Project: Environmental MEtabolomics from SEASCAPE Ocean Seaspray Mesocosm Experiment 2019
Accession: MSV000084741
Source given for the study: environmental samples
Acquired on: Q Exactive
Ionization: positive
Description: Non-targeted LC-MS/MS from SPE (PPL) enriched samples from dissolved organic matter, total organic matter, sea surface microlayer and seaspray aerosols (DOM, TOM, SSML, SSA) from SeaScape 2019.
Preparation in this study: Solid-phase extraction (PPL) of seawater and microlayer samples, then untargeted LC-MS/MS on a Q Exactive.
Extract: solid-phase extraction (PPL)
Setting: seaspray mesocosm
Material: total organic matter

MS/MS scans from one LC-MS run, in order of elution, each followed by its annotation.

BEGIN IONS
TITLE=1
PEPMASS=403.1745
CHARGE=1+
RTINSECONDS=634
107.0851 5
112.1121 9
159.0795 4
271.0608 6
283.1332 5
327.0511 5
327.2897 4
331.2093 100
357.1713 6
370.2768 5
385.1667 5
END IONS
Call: No confident match or formula.

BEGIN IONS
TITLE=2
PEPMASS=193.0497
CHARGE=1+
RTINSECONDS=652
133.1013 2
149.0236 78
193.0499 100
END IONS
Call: Composition C10H9O4+; not identified further.
Peak assignments: 149.0236 = C8H5O3+ (loss of C2H4O); 193.0499 = precursor

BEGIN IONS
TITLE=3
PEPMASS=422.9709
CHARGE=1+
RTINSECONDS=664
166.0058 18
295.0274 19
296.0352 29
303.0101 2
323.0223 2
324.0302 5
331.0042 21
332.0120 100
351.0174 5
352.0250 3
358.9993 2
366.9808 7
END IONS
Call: No confident match or formula.

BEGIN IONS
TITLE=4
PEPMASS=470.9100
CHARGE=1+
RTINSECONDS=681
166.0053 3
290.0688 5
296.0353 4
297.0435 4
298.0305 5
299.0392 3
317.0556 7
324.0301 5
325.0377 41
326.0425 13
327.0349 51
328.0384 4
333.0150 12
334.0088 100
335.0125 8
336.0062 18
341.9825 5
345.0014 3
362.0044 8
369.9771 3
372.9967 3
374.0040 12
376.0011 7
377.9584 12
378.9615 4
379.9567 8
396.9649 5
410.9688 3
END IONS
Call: No confident match or formula.

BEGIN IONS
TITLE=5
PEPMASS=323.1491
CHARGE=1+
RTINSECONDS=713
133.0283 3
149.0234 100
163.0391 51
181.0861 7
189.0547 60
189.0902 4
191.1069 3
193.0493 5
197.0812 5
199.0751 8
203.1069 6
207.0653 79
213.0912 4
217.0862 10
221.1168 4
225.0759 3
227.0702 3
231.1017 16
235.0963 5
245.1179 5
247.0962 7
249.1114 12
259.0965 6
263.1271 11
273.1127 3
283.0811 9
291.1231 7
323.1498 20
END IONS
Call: Composition C17H23O6+; not identified further. Class: Benzene and substituted derivatives.
Peak assignments: 149.0234 = C8H5O3+; 163.0391 = C9H7O3+; 181.0861 = C10H13O3+; 189.0547 = C11H9O3+; 193.0493 = C10H9O4+; 197.0812 = C10H13O4+; 203.1069 = C13H15O2+; 207.0653 = C11H11O4+; 213.0912 = C14H13O2+; 217.0862 = C13H13O3+; 221.1168 = C13H17O3+; 231.1017 = C14H15O3+ (loss of C3H8O3); 235.0963 = C13H15O4+ (loss of C4H8O2); 245.1179 = C15H17O3+ (loss of C2H6O3); 247.0962 = C14H15O4+ (loss of C3H8O2); 249.1114 = C14H17O4+ (loss of C3H6O2); 259.0965 = C15H15O4+ (loss of C2H8O2); 263.1271 = C15H19O4+ (loss of C2H4O2); 291.1231 = C16H19O5+ (loss of CH4O); 323.1498 = precursor

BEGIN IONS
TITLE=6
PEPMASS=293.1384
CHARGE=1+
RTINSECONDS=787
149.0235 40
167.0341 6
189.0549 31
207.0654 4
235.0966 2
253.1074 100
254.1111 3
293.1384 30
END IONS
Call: Tentative composition C16H21O5+.
Peak assignments: 149.0235 = C8H5O3+; 167.0341 = C8H7O4+; 189.0549 = C11H9O3+; 253.1074 = C13H17O5+ (loss of C3H4); 293.1384 = precursor

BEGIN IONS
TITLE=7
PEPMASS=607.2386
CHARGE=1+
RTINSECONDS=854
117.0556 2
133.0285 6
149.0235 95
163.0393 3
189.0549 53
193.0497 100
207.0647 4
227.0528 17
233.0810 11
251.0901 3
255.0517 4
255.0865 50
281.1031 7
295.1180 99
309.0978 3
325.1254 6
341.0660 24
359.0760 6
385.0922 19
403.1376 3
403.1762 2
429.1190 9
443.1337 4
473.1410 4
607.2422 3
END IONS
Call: No confident match or formula.

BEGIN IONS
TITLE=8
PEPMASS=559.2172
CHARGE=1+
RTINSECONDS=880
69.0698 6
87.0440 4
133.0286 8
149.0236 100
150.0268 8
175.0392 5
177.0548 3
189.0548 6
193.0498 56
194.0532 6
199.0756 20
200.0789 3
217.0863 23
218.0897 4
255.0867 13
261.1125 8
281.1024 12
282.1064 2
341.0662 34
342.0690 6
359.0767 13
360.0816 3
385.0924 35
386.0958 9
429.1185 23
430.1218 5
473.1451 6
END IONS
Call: No confident match or formula.
